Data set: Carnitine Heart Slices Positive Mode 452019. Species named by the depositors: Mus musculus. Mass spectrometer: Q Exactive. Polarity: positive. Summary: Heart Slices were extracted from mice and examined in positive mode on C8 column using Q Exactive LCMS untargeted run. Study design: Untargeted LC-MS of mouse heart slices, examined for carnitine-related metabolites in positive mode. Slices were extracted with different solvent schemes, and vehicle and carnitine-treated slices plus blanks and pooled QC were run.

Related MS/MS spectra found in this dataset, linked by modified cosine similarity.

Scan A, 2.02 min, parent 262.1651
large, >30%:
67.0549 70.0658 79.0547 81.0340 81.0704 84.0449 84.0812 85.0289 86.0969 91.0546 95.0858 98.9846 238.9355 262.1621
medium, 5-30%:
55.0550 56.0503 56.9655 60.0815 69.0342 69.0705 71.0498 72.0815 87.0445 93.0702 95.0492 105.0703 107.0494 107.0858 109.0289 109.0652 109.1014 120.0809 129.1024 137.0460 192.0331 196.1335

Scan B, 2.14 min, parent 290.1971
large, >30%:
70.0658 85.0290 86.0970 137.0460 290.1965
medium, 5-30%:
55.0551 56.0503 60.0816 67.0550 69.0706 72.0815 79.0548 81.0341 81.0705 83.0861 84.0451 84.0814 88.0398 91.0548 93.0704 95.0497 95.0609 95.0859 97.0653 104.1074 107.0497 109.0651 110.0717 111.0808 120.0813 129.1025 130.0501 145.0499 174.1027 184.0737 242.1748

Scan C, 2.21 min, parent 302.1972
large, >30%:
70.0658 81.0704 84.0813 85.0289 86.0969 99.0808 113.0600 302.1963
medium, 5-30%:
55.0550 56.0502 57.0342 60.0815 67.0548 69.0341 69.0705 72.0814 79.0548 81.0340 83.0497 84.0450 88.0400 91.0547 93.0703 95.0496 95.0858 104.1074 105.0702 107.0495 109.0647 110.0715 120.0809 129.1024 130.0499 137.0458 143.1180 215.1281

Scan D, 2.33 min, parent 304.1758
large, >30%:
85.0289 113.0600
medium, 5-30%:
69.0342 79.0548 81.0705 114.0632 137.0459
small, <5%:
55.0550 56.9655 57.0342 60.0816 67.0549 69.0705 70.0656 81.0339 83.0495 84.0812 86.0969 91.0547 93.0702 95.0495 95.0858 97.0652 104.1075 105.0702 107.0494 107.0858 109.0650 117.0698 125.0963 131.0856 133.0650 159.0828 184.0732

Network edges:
C vs B: delta m/z 12.0001, +C
B vs A: delta m/z 28.0320, +C2H4
D vs C: delta m/z 1.9786, +O -CH2

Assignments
B: Level 3: CAR 7:0;O | C14H27NO5 | [M+H]+. Only the carbons, unsaturation and extra oxygens of the chain are known.
C: Peaks explained: 113.0600 C6H9O2+, 81.0704 C6H9+. acylcarnitine; CAR 8:1;O; C15H27NO5; [M+H]+.
A: Fragment formulas: 85.0289 C4H5O2+, 84.0812 C5H10N+. CAR 5:0;O, C12H23NO5, [M+H]+; acylcarnitine by its class-specific fragments.
D: Level 3: CAR 7:1;O2 | C14H25NO6 | [M+H]+.
